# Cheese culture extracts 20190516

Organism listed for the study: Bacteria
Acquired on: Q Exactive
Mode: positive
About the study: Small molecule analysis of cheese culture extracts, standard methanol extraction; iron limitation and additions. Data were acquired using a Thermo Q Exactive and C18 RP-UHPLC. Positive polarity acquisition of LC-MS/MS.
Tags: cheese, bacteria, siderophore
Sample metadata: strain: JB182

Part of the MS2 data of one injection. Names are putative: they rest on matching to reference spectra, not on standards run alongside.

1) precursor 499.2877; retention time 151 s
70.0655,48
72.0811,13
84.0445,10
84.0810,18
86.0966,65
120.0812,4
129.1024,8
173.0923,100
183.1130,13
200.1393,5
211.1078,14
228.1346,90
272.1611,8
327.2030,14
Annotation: Ion C22H39N6O7+, likely [M+H]+ of C22H38N6O7; structure open. Likely class: Polypeptides.
Annotated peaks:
327.2030 C15H27N4O4+
272.1611 C12H22N3O4+
228.1346 C10H18N3O3+
211.1078 C10H15N2O3+
200.1393 C9H18N3O2+
183.1130 C9H15N2O2+
173.0923 C7H13N2O3+
129.1024 C6H13N2O+
86.0966 C5H12N+
84.0810 C5H10N+
84.0445 C4H6NO+
72.0811 C4H10N+
70.0655 C4H8N+

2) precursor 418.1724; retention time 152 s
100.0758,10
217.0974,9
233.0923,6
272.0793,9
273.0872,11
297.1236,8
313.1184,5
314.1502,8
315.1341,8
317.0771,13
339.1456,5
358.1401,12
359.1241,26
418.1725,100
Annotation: Ion C19H24N5O6+, likely [M+H]+ of C19H23N5O6; structure open.
Annotated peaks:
418.1725 precursor
359.1241 C18H19N2O6+
358.1401 C18H20N3O5+
339.1456 C18H19N4O3+
317.0771 C15H13N2O6+
315.1341 C17H19N2O4+
314.1502 C17H20N3O3+
313.1184 C17H17N2O4+
297.1236 C17H17N2O3+
273.0872 C14H13N2O4+
272.0793 C14H12N2O4+•
233.0923 C12H13N2O3+
217.0974 C12H13N2O2+
100.0758 C5H10NO+

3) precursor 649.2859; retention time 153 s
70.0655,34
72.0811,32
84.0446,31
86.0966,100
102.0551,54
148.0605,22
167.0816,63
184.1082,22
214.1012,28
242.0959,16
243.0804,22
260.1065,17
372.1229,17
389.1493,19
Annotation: Ion C26H45N6O11S+, likely [M+H]+ of C26H44N6O11S; structure open.
Annotated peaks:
372.1229 C15H22N3O6S+
214.1012 C9H16N3OS+
184.1082 C8H14N3O2+
167.0816 C8H11N2O2+
148.0605 C5H10NO4+
102.0551 C4H8NO2+
86.0966 C5H12N+
84.0446 C4H6NO+
72.0811 C4H10N+
70.0655 C4H8N+
Possible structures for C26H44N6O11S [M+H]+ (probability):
CSCCC(NC(=O)C(N)CCC(N)=O)C(=O)NC(CCC(=O)O)C(=O)NC(CC(C)C)C(=O)NC(CCC(=O)O)C(=O)O (in silico) (0.16)
something else (0.84)

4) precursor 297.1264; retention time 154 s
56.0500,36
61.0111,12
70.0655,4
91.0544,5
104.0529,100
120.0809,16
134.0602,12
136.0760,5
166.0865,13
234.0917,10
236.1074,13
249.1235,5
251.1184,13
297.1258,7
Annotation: Level 3: C14H20N2O3S | [M+H]+ | H-Met-Phe-OH or isomer | CSCCC(N)C(=O)NC(Cc1ccccc1)C(=O)O.
Annotated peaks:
297.1258 precursor
249.1235 C13H17N2O3+
166.0865 C9H12NO2+
120.0809 C8H10N+
104.0529 C4H10NS+
91.0544 C7H7+
70.0655 C4H8N+
61.0111 C2H5S+
56.0500 C3H6N+

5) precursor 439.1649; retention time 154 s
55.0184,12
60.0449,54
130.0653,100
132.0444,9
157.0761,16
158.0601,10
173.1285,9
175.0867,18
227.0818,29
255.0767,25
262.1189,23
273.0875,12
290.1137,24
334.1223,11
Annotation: Ion C19H27N4O6S+, likely [M+H]+ of C19H26N4O6S; structure open. Likely class: Carboxylic acids and derivatives.
Annotated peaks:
334.1223 C16H20N3O3S+
290.1137 C14H16N3O4+
262.1189 C13H16N3O3+
175.0867 C10H11N2O+
173.1285 C8H17N2O2+
158.0601 C10H8NO+
157.0761 C10H9N2+
132.0444 C8H6NO+
130.0653 C9H8N+
60.0449 C2H6NO+
55.0184 C3H3O+
Possible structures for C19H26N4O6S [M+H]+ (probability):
CSCCC(NC(=O)C(CC1(O)C=Nc2ccccc21)NC(=O)C(N)CO)C(=O)O (in silico) (0.12)
something else (0.88)

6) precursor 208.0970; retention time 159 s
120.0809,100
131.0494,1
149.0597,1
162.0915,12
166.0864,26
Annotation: Level 2: N-acetylphenylalanine | C11H13NO3 | [M+H]+ | CC(O)=NC(Cc1ccccc1)C(=O)O No standard was run, so an isomer is possible. (Organic acids and derivatives > Carboxylic acids and derivatives).
Annotated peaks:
166.0864 C9H12NO2+
162.0915 C10H12NO+
149.0597 C9H9O2+
131.0494 C9H7O+
120.0809 C8H10N+ phenylalanine immonium

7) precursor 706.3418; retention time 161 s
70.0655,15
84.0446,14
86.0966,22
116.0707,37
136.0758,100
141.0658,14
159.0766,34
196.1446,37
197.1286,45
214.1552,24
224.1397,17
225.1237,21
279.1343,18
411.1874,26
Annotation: Ion C32H48N7O11+, likely [M+H]+ of C32H47N7O11; structure open. Likely class: Polypeptides.
Annotated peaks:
279.1343 C14H19N2O4+
225.1237 C11H17N2O3+
224.1397 C11H18N3O2+
214.1552 C10H20N3O2+
197.1286 C10H17N2O2+
196.1446 C10H18N3O+
159.0766 C6H11N2O3+
141.0658 C6H9N2O2+
136.0758 C8H10NO+
116.0707 C5H10NO2+
86.0966 C5H12N+
84.0446 C4H6NO+
70.0655 C4H8N+
Possible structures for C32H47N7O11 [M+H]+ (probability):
CC(C)CC(NC(=O)C(N)CCC(N)=O)C(=O)NC(CC(=O)O)C(=O)NC(C)C(=O)NC(Cc1ccc(O)cc1)C(=O)N1CCCC1C(=O)O (in silico) (0.14)
something else (0.86)

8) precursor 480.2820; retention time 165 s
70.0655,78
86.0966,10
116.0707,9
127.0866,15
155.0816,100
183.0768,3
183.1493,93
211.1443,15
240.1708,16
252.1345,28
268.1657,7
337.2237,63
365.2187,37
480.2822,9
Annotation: Ion C23H38N5O6+, likely [M+H]+ of C23H37N5O6; structure open. Likely class: Polypeptides.
Annotated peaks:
480.2822 precursor
365.2187 C18H29N4O4+
337.2237 C17H29N4O3+
268.1657 C13H22N3O3+
252.1345 C12H18N3O3+
240.1708 C12H22N3O2+
211.1443 C11H19N2O2+
183.1493 C10H19N2O+
155.0816 C7H11N2O2+
127.0866 C6H11N2O+
116.0707 C5H10NO2+
86.0966 C5H12N+
70.0655 C4H8N+
Possible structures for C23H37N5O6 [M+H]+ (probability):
CCC(C)C(NC(=O)C1CCCN1C(=O)CNC(=O)C1CCCN1)C(=O)N1CCCC1C(=O)O (0.51)
CC(C)CC(NC(=O)C1CCCN1C(=O)CNC(=O)C1CCCN1)C(=O)N1CCCC1C(=O)O (in silico) (0.03)
something else (0.46)

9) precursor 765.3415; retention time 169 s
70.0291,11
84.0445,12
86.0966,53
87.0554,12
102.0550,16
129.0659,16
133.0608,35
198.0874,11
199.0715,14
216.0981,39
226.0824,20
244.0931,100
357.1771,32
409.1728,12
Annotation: Ion C33H49N8O13+, likely [M+H]+ of C33H48N8O13; structure open. Likely class: Polypeptides.
Annotated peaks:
357.1771 C15H25N4O6+
244.0931 C9H14N3O5+
226.0824 C9H12N3O4+
216.0981 C8H14N3O4+
199.0715 C8H11N2O4+
198.0874 C8H12N3O3+
133.0608 C4H9N2O3+
129.0659 C5H9N2O2+
102.0550 C4H8NO2+
87.0554 C3H7N2O+
86.0966 C5H12N+
84.0445 C4H6NO+
70.0291 C3H4NO+
Possible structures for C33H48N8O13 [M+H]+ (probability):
CCC(C)C(NC(=O)C(CCC(N)=O)NC(=O)C(N)CC(=O)O)C(=O)NC(CC(=O)O)C(=O)NC(CCC(N)=O)C(=O)NC(Cc1ccccc1)C(=O)O (in silico) (0.16)
something else (0.84)

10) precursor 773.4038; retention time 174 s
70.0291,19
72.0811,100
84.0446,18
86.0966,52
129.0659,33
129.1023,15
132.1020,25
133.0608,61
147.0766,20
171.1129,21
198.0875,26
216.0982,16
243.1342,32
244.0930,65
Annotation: Ion C33H57N8O13+, likely [M+H]+ of C33H56N8O13; structure open.
Annotated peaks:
244.0930 C9H14N3O5+
243.1342 C11H19N2O4+
216.0982 C8H14N3O4+
198.0875 C8H12N3O3+
171.1129 C8H15N2O2+
147.0766 C5H11N2O3+
133.0608 C4H9N2O3+
132.1020 C6H14NO2+
129.1023 C6H13N2O+
129.0659 C5H9N2O2+
86.0966 C5H12N+
84.0446 C4H6NO+
72.0811 C4H10N+
70.0291 C3H4NO+

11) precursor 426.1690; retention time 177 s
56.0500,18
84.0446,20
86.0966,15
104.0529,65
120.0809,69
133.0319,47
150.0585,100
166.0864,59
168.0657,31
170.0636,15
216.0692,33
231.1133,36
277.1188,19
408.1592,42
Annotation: Ion C19H28N3O6S+, likely [M+H]+ of C19H27N3O6S; structure open. Likely class: Carboxylic acids and derivatives.
Annotated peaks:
408.1592 C19H26N3O5S+
277.1188 C14H17N2O4+
231.1133 C13H15N2O2+
216.0692 C9H14NO3S+
170.0636 C8H12NOS+
168.0657 C8H10NO3+
166.0864 C9H12NO2+
150.0585 C5H12NO2S+
133.0319 C5H9O2S+
120.0809 C8H10N+
104.0529 C4H10NS+
86.0966 C5H12N+
84.0446 C4H6NO+
56.0500 C3H6N+
Possible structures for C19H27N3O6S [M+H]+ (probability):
CSCCC(NC(=O)CCC(N)C(=O)NC(Cc1ccccc1)C(=O)O)C(=O)O (in silico) (0.21)
something else (0.79)

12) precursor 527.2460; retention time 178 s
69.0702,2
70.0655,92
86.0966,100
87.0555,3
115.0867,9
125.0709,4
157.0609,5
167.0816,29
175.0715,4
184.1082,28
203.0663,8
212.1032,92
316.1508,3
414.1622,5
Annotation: Ion C22H35N6O9+, likely [M+H]+ of C22H34N6O9; structure open.
Annotated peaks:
414.1622 C16H24N5O8+
212.1032 C9H14N3O3+
203.0663 C7H11N2O5+
184.1082 C8H14N3O2+
167.0816 C8H11N2O2+
157.0609 C6H9N2O3+
125.0709 C6H9N2O+
115.0867 C5H11N2O+
86.0966 C5H12N+
70.0655 C4H8N+

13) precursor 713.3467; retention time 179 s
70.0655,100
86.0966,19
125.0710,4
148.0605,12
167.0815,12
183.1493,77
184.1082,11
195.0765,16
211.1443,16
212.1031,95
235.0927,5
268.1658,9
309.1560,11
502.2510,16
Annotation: Ion C30H49N8O12+, likely [M+H]+ of C30H48N8O12; structure open. Likely class: Polypeptides.
Annotated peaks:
502.2510 C21H36N5O9+
309.1560 C14H21N4O4+
268.1658 C13H22N3O3+
235.0927 C8H15N2O6+
212.1031 C9H14N3O3+
211.1443 C11H19N2O2+
195.0765 C9H11N2O3+
184.1082 C8H14N3O2+
183.1493 C10H19N2O+
167.0815 C8H11N2O2+
148.0605 C5H10NO4+
125.0710 C6H9N2O+
86.0966 C5H12N+
70.0655 C4H8N+

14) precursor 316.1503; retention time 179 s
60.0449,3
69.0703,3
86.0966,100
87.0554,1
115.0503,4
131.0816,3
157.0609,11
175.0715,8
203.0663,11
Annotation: Tentative composition C13H22N3O6+.
Annotated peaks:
203.0663 C7H11N2O5+
175.0715 C6H11N2O4+
157.0609 C6H9N2O3+
115.0503 C4H7N2O2+
86.0966 C5H12N+

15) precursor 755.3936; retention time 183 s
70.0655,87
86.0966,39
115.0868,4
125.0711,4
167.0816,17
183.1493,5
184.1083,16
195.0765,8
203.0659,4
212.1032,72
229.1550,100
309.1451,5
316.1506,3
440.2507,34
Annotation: Ion C33H55N8O12+, likely [M+H]+ of C33H54N8O12; structure open.
Annotated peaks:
309.1451 C15H21N2O5+
229.1550 C11H21N2O3+
212.1032 C9H14N3O3+
195.0765 C9H11N2O3+
184.1083 C8H14N3O2+
183.1493 C10H19N2O+
167.0816 C8H11N2O2+
115.0868 C5H11N2O+
86.0966 C5H12N+
70.0655 C4H8N+

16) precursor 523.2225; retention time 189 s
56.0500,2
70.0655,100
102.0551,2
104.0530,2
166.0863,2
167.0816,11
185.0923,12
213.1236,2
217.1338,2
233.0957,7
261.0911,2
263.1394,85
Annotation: Ion formula C24H35N4O7S+; adduct and structure open. Likely class: Carboxylic acids and derivatives.
Annotated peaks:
263.1394 C14H19N2O3+
185.0923 C8H13N2O3+
167.0816 C8H11N2O2+
70.0655 C4H8N+

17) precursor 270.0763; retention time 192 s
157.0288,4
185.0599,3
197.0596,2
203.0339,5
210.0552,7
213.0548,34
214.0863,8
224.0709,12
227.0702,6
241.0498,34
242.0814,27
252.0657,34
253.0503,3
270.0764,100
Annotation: Ion formula C15H12NO4+; adduct and structure open.
Annotated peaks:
270.0764 precursor
253.0503 C15H9O4+
252.0657 C15H10NO3+
242.0814 C14H12NO3+
241.0498 C14H9O4+
227.0702 C14H11O3+
224.0709 C14H10NO2+
214.0863 C13H12NO2+
213.0548 C13H9O3+
210.0552 C13H8NO2+
203.0339 C11H7O4+
197.0596 C13H9O2+
185.0599 C12H9O2+

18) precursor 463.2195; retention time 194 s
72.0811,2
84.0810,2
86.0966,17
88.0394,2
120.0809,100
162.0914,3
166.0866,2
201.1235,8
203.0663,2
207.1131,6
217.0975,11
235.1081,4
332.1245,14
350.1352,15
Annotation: Ion C22H31N4O7+, likely [M+H]+ of C22H30N4O7; structure open. Likely class: Carboxylic acids and derivatives.
Annotated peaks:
350.1352 C16H20N3O6+
332.1245 C16H18N3O5+
235.1081 C12H15N2O3+
217.0975 C12H13N2O2+
207.1131 C11H15N2O2+
201.1235 C9H17N2O3+
120.0809 C8H10N+
86.0966 C5H12N+
Possible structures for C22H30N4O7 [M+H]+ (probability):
CCC(C)C1NC(=O)C(CC(=O)O)NC(=O)C(CO)NC(=O)C(Cc2ccccc2)NC1=O (in silico) (0.11)
CCC(C)C1NC(=O)C(Cc2ccccc2)NC(=O)C(CO)NC(=O)C(CC(=O)O)NC1=O (in silico) (0.09)
something else (0.80)

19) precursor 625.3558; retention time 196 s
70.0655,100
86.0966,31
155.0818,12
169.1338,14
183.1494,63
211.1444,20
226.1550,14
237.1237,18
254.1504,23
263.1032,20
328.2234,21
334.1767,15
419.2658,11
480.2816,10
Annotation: Ion C29H49N6O9+, likely [M+H]+ of C29H48N6O9; structure open.
Annotated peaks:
480.2816 C23H38N5O6+
419.2658 C22H35N4O4+
334.1767 C17H24N3O4+
328.2234 C16H30N3O4+
263.1032 C13H15N2O4+
254.1504 C12H20N3O3+
237.1237 C12H17N2O3+
226.1550 C11H20N3O2+
211.1444 C11H19N2O2+
183.1494 C10H19N2O+
169.1338 C9H17N2O+
155.0818 C7H11N2O2+
86.0966 C5H12N+
70.0655 C4H8N+

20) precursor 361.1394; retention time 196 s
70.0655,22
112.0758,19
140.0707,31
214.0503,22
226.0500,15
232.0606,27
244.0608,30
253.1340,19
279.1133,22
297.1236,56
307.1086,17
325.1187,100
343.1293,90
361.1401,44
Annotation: Ion formula C18H21N2O6+; adduct and structure open.
Annotated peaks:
361.1401 precursor
343.1293 C18H19N2O5+
325.1187 C18H17N2O4+
307.1086 C18H15N2O3+
297.1236 C17H17N2O3+
279.1133 C17H15N2O2+
253.1340 C16H17N2O+
244.0608 C13H10NO4+
232.0606 C12H10NO4+
226.0500 C13H8NO3+
214.0503 C12H8NO3+
140.0707 C7H10NO2+
112.0758 C6H10NO+
70.0655 C4H8N+

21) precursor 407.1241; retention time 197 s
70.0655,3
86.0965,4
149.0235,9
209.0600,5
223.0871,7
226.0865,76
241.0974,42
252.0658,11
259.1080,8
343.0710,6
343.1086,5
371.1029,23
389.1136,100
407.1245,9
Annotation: Ion formula C22H19N2O6+; adduct and structure open.
Annotated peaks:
407.1245 precursor
389.1136 C22H17N2O5+
371.1029 C22H15N2O4+
343.1086 C21H15N2O3+
343.0710 C20H11N2O4+
259.1080 C14H15N2O3+
252.0658 C15H10NO3+
241.0974 C14H13N2O2+
226.0865 C14H12NO2+
223.0871 C14H11N2O+
209.0600 C14H9O2+
149.0235 C8H5O3+

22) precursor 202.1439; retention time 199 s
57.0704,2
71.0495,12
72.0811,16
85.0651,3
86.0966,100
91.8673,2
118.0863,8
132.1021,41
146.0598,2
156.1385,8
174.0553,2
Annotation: Ion C10H20NO3+, likely [M+H]+ of C10H19NO3; structure open. Likely class: Carboxylic acids and derivatives.
Annotated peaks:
156.1385 C9H18NO+
132.1021 C6H14NO2+
118.0863 C5H12NO2+
86.0966 C5H12N+
72.0811 C4H10N+
71.0495 C4H7O+

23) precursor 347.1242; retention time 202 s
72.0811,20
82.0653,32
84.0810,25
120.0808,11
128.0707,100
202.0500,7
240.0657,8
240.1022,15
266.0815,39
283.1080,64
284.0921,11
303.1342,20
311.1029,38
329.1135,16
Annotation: Ion C17H19N2O6+, likely [M+H]+ of C17H18N2O6; structure open.
Annotated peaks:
329.1135 C17H17N2O5+
311.1029 C17H15N2O4+
303.1342 C16H19N2O4+
284.0921 C16H14NO4+
283.1080 C16H15N2O3+
266.0815 C16H12NO3+
240.1022 C15H14NO2+
240.0657 C14H10NO3+
202.0500 C11H8NO3+
128.0707 C6H10NO2+
120.0808 C8H10N+
84.0810 C5H10N+
82.0653 C5H8N+
72.0811 C4H10N+

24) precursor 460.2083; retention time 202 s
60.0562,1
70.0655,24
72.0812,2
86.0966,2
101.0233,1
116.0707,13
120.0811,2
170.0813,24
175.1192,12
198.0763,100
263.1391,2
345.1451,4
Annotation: Ion C23H30N3O7+, likely [M+H]+ of C23H29N3O7; structure open. Likely class: Polypeptides.
Annotated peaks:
198.0763 C9H12NO4+
170.0813 C8H12NO3+
116.0707 C5H10NO2+
70.0655 C4H8N+
Possible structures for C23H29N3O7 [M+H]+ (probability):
O=C(O)CCC(=O)N1CCCC1C(=O)NC(Cc1ccccc1)C(=O)N1CCCC1C(=O)O (in silico) (0.19)
something else (0.81)

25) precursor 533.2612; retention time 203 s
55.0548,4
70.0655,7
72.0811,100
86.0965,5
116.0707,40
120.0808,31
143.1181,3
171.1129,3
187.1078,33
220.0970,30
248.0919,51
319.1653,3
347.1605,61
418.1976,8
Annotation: Ion C26H37N4O8+, likely [M+H]+ of C26H36N4O8; structure open. Likely class: Polypeptides.
Annotated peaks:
418.1976 C21H28N3O6+
347.1605 C18H23N2O5+
248.0919 C13H14NO4+
220.0970 C12H14NO3+
187.1078 C8H15N2O3+
120.0808 C8H10N+
116.0707 C5H10NO2+
86.0965 C5H12N+
72.0811 C4H10N+
70.0655 C4H8N+
Possible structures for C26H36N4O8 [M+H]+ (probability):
CC(NC(=O)C(NC(=O)C(Cc1ccccc1)NC(=O)CCC(=O)O)C(C)C)C(=O)N1CCCC1C(=O)O (in silico) (0.21)
something else (0.79)

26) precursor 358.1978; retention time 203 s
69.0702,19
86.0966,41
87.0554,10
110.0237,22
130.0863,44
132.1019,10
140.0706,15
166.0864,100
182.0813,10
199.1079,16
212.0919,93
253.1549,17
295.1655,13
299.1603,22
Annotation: Ion C16H28N3O6+, likely [M+H]+ of C16H27N3O6; structure open.
Annotated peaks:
299.1603 C14H23N2O5+
295.1655 C15H23N2O4+
253.1549 C13H21N2O3+
212.0919 C10H14NO4+
199.1079 C9H15N2O3+
182.0813 C9H12NO3+
166.0864 C9H12NO2+
140.0706 C7H10NO2+
132.1019 C6H14NO2+
130.0863 C6H12NO2+
110.0237 C5H4NO2+
87.0554 C3H7N2O+
86.0966 C5H12N+
69.0702 C5H9+

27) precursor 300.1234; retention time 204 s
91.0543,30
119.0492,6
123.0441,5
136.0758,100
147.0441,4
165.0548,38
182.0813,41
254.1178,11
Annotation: Ion C17H18NO4+, likely [M+H]+ of C17H17NO4; structure open.
Annotated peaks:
254.1178 C16H16NO2+
182.0813 C9H12NO3+
165.0548 C9H9O3+
147.0441 C9H7O2+
136.0758 C8H10NO+
123.0441 C7H7O2+
119.0492 C8H7O+
91.0543 C7H7+
Possible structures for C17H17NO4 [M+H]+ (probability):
3-(4-hydroxyphenyl)-2-[(2-phenylacetyl)amino]propanoic acid, O=C(Cc1ccccc1)NC(Cc1ccc(O)cc1)C(=O)O (0.30)
something else (0.70)

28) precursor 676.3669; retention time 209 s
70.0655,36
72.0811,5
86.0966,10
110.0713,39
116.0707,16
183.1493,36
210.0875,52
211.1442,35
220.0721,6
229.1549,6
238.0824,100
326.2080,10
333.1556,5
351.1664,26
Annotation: Ion formula C32H50N7O9+; adduct and structure open. Likely class: Polypeptides.
Annotated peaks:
326.2080 C16H28N3O4+
238.0824 C10H12N3O4+
229.1549 C11H21N2O3+
220.0721 C10H10N3O3+
211.1442 C11H19N2O2+
210.0875 C9H12N3O3+
183.1493 C10H19N2O+
116.0707 C5H10NO2+
110.0713 C5H8N3+
86.0966 C5H12N+
72.0811 C4H10N+
70.0655 C4H8N+

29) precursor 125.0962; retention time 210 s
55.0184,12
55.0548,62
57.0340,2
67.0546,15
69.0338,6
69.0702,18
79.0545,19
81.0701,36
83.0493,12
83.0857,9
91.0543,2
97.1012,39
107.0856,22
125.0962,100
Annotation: Ion formula C8H13O+; adduct and structure open.
Annotated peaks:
125.0962 precursor
107.0856 C8H11+
97.1012 C7H13+
83.0857 C6H11+
83.0493 C5H7O+
81.0701 C6H9+
79.0545 C6H7+
69.0702 C5H9+
69.0338 C4H5O+
67.0546 C5H7+
55.0548 C4H7+
55.0184 C3H3O+

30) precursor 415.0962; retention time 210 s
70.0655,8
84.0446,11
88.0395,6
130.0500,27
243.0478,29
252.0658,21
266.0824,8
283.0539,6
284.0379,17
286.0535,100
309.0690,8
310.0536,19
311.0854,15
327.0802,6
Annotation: Level 4: C20H18N2O6S | [M+H]+.
Annotated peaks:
327.0802 C17H15N2O3S+
311.0854 C17H15N2O2S+
310.0536 C17H12NO3S+
309.0690 C17H13N2O2S+
286.0535 C15H12NO3S+
284.0379 C15H10NO3S+
283.0539 C15H11N2O2S+
266.0824 C16H12NO3+
252.0658 C15H10NO3+
243.0478 C14H11O2S+
130.0500 C5H8NO3+
88.0395 C3H6NO2+
84.0446 C4H6NO+
70.0655 C4H8N+

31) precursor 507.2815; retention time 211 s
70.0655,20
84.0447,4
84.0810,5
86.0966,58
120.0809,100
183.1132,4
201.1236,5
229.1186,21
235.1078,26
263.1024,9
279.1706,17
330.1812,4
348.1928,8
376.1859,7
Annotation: Ion C25H39N4O7+, likely [M+H]+ of C25H38N4O7; structure open. Likely class: Polypeptides.
Annotated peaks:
376.1859 C19H26N3O5+
348.1928 C18H26N3O4+
279.1706 C15H23N2O3+
263.1024 C13H15N2O4+
235.1078 C12H15N2O3+
229.1186 C10H17N2O4+
201.1236 C9H17N2O3+
183.1132 C9H15N2O2+
120.0809 C8H10N+
86.0966 C5H12N+
84.0810 C5H10N+
70.0655 C4H8N+

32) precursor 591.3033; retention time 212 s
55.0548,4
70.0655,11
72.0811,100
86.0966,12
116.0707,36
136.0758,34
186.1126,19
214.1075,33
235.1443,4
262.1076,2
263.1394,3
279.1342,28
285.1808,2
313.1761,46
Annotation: Ion formula C29H43N4O9+; adduct and structure open.
Annotated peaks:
313.1761 C15H25N2O5+
279.1342 C14H19N2O4+
214.1075 C10H16NO4+
186.1126 C9H16NO3+
136.0758 C8H10NO+
116.0707 C5H10NO2+
86.0966 C5H12N+
72.0811 C4H10N+
70.0655 C4H8N+

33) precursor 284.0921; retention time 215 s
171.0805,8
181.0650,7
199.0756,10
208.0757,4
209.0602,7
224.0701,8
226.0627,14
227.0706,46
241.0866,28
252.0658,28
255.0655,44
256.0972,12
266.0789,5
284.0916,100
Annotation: Ion formula C16H14NO4+; adduct and structure open.
Annotated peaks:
284.0916 precursor
256.0972 C15H14NO3+
255.0655 C15H11O4+
252.0658 C15H10NO3+
241.0866 C15H13O3+
227.0706 C14H11O3+
226.0627 C14H10O3+•
224.0701 C14H10NO2+
209.0602 C14H9O2+
208.0757 C14H10NO+
199.0756 C13H11O2+
181.0650 C13H9O+
171.0805 C12H11O+
